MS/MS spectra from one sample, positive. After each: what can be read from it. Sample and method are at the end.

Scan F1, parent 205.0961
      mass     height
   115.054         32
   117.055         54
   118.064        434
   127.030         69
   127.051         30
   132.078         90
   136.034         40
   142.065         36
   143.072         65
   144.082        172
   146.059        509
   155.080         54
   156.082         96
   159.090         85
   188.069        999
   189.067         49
[M+H]+ of C11H12N2O2. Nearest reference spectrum Tryptophan, c1[nH]c2ccccc2c1CC(N)C(=O)O; the fit is partial, so an isomer is as likely. Eluted at 57 s.

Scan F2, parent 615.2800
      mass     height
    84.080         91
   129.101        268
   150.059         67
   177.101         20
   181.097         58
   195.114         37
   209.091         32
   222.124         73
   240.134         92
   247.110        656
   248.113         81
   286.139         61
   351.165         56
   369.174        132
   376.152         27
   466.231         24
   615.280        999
Assigned ions: 240.134 C11H18N3O3+, 129.101 C6H13N2O+, 84.080 C5H10N+. Likely formula C26H42N6O9S ([M+H]+, ion C26H43N6O9S+). Likely class: Polypeptides. Confidence 0.95. Eluted at 88 s.
Possible structures for C26H42N6O9S [M+H]+ (probability): CSCCC(NC(=O)C1CCCN1C(=O)C(CCC(=O)O)NC(=O)C(CCCCN)NC(=O)C1CCC(=O)N1)C(=O)O (in silico), p=23% | other, p=77%

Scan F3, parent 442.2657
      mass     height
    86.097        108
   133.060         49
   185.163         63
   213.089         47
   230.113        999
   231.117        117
Likely formula C20H35N5O6 ([M+H]+, ion C20H36N5O6+). Confidence 0.98. Eluted at 48 s.
Possible structures for C20H35N5O6 [M+H]+ (probability): CCC(C)C(N)C(=O)NC(C(=O)N1CCCC1C(=O)NC(CC(N)=O)C(=O)O)C(C)C (in silico), p=10% | CC(C)CC(N)C(=O)NC(C(=O)N1CCCC1C(=O)NC(CC(N)=O)C(=O)O)C(C)C (in silico), p=7% | other, p=83%

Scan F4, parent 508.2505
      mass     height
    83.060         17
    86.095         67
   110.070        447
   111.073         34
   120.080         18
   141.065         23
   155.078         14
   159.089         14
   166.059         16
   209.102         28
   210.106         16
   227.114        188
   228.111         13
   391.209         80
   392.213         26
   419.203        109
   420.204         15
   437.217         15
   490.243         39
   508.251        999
Likely formula C22H33N7O7 ([M+H]+, ion C22H34N7O7+). Likely class: Polypeptides. Confidence 0.92. Eluted at 123 s.
Possible structures for C22H33N7O7 [M+H]+ (probability): CCC(C)C(NC(=O)CNC(=O)C1CCC(=O)N1)C(=O)NC(Cc1cnc[nH]1)C(=O)NC(C)C(=O)O (in silico), p=21% | other, p=79%

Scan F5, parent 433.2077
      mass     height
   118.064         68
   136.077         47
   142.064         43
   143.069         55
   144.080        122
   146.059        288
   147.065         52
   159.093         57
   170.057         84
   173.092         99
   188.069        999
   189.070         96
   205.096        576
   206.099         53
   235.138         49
Peaks explained: 205.096 C11H13N2O2+, 188.069 C11H10NO2+, 146.059 C9H8NO+, 144.080 C10H10N+. Likely formula C21H28N4O6 ([M+H]+, ion C21H29N4O6+). Confidence 0.95. Eluted at 54 s.

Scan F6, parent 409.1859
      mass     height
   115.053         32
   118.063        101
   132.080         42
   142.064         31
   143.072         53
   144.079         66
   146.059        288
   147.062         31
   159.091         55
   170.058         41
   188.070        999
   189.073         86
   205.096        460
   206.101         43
The ion is C22H25N4O4+. Likely class: Indoles and derivatives. Confidence 0.99. Eluted at 50 s.
Possible structures for C11H12N2O2 [2M+H]+ (probability): Tryptophan, NC(Cc1c[nH]c2ccccc12)C(=O)O, p=30% | other, p=70%

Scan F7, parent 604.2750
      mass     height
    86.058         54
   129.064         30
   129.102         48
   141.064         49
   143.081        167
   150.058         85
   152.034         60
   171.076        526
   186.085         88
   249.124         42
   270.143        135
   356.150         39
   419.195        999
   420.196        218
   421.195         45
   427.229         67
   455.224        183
Likely formula C24H41N7O9S ([M+H]+, ion C24H42N7O9S+). Likely class: Carboxylic acids and derivatives. Confidence 0.92. Eluted at 77 s.
Possible structures for C24H41N7O9S [M+H]+ (probability): CSCCC(NC(=O)C(NC(=O)CNC(=O)C1CC(O)CN1C(=O)C(CCC(N)=O)NC(=O)CN)C(C)C)C(=O)O (in silico), p=19% | other, p=81%

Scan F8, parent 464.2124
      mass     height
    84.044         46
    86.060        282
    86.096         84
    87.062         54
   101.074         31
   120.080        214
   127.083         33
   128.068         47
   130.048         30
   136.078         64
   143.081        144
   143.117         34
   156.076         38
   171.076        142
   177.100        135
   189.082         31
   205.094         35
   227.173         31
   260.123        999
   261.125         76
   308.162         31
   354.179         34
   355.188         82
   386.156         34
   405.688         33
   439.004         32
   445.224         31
Likely formula C21H29N5O7 ([M+H]+, ion C21H30N5O7+). Likely class: Carboxylic acids and derivatives. Confidence 0.94. Eluted at 126 s.
Possible structures for C21H29N5O7 [M+H]+ (probability): CC(NC(=O)CNC(=O)C1CC(O)CN1C(=O)C(Cc1ccccc1)NC(=O)CN)C(=O)O (in silico), p=18% | other, p=82%

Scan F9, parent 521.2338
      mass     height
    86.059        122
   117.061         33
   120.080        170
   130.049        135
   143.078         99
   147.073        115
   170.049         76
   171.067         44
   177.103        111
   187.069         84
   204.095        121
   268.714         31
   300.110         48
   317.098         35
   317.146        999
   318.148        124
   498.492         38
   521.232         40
Likely formula C23H32N6O8 ([M+H]+, ion C23H33N6O8+). Confidence 0.93. Eluted at 75 s.
Possible structures for C23H32N6O8 [M+H]+ (probability): NCC(=O)NC(Cc1ccccc1)C(=O)N1CC(O)CC1C(=O)NCC(=O)NC(CCC(N)=O)C(=O)O (in silico), p=21% | other, p=79%

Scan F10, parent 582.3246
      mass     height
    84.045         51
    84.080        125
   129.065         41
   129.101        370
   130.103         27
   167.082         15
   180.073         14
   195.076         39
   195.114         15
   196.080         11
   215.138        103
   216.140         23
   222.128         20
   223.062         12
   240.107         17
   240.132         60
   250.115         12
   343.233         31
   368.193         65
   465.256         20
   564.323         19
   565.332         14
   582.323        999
Likely formula C26H43N7O8 ([M+H]+, ion C26H44N7O8+). Confidence 0.96. Eluted at 47 s.

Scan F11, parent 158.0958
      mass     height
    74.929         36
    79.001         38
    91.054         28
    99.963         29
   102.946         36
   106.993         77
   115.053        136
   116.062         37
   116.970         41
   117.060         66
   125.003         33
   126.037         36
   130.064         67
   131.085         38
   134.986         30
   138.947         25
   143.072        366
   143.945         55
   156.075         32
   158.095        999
Likely formula C11H11N ([M+H]+, ion C11H12N+). Confidence 0.96. Eluted at 102 s.
Possible structures for C11H11N [M+H]+ (probability): 2,6-Dimethylquinoline, Cc1ccc2nc(C)ccc2c1, p=16% | 5-ethenyl-2-methyl-1H-indole, C=Cc1ccc2[nH]c(C)cc2c1, p=3% | other, p=81%

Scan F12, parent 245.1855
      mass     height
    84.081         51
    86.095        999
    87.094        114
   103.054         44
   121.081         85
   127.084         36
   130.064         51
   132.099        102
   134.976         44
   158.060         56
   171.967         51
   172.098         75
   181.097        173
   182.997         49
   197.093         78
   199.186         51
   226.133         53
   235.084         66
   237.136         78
Likely formula C12H24N2O3 ([M+H]+, ion C12H25N2O3+). Likely class: Carboxylic acids and derivatives. Confidence 0.94. Eluted at 124 s.
Possible structures for C12H24N2O3 [M+H]+ (probability): Leucylleucine, CC(C)CC(N)C(=O)NC(CC(C)C)C(=O)O, p=15% | H-Leu-Ile-OH, CCC(C)C(NC(=O)C(N)CC(C)C)C(=O)O, p=7% | H-Ile-Leu-OH, CCC(C)C(N)C(=O)NC(CC(C)C)C(=O)O, p=6% | other, p=72%

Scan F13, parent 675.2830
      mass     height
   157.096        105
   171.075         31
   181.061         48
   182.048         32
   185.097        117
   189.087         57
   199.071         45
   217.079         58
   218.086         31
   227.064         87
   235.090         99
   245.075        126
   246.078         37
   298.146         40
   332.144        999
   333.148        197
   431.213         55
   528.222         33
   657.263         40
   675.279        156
Likely formula C27H42N6O14 ([M+H]+, ion C27H43N6O14+). Likely class: Polypeptides. Confidence 0.94. Eluted at 69 s.

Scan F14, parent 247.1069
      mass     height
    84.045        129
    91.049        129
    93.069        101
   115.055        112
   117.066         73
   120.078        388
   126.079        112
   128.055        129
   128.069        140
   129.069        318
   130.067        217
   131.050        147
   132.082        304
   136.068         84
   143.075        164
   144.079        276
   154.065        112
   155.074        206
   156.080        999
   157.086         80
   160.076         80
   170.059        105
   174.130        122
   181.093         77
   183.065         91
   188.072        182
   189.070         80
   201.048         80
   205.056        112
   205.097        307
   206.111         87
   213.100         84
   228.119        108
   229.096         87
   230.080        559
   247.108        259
Assigned ions: 230.080 C13H12NO3+, 156.080 C11H10N+. Likely formula C13H14N2O3 ([M+H]+, ion C13H15N2O3+). Confidence 0.90. Eluted at 79 s.
Possible structures for C13H14N2O3 [M+H]+ (probability): O=C(O)C1Cc2c([nH]c3ccccc23)C(CO)N1, p=50% | O=C(O)C1Cc2c([nH]c3ccccc23)CN1CO, p=4% | N-Acetyltryptophan, CC(=O)NC(Cc1c[nH]c2ccccc12)C(=O)O, p=3% | other, p=43%

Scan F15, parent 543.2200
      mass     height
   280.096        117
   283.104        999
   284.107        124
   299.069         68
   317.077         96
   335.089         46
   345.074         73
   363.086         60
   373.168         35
The ion is C28H32N4NaO6+. Likely class: Carboxylic acids and derivatives. Confidence 0.98. Eluted at 92 s.

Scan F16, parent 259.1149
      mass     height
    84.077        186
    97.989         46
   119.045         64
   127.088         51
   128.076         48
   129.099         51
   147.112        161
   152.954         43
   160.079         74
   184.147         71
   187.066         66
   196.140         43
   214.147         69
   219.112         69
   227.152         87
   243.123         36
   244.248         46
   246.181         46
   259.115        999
Unassigned. Eluted at 117 s.

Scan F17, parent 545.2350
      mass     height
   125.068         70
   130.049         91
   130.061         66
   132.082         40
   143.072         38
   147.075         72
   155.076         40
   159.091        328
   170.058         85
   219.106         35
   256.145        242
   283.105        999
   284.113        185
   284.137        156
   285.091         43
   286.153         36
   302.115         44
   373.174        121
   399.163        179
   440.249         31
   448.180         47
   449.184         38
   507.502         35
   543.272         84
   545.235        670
Likely formula C25H32N6O8 ([M+H]+, ion C25H33N6O8+). Confidence 0.94. Eluted at 83 s.
Possible structures for C25H32N6O8 [M+H]+ (probability): NC(=O)CCC(NC(=O)C(CC(=O)O)NC(=O)C(Cc1c[nH]c2ccccc12)NC(=O)C1CCCN1)C(=O)O (in silico), p=21% | other, p=79%

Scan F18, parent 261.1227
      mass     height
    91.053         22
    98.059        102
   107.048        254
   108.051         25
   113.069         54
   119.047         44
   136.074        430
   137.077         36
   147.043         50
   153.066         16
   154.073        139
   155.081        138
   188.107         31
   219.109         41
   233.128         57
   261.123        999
C14H16N2O3, [M+H]+: cyclo(tyrosyl-prolyl) or an isomer (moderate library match). O=C1C(Cc2ccc(O)cc2)N=C(O)C2CCCN12. Class: Carboxylic acids and derivatives. Eluted at 93 s.

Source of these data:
Species named by the depositors: Homo sapiens
Instrument: maXis
Preparation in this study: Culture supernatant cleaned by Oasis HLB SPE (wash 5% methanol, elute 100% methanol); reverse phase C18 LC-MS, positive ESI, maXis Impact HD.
Sample metadata: extract: SPE, 100% methanol elution; material: culture supernatant; method: C18 reverse phase, positive ESI, maXis Impact HD; strain: Oribacterium sinus F0268; medium: brain heart infusion broth; setting: anaerobic
Study: HMP cultures full set
Tags: bacteria, cultures, gut
Accession: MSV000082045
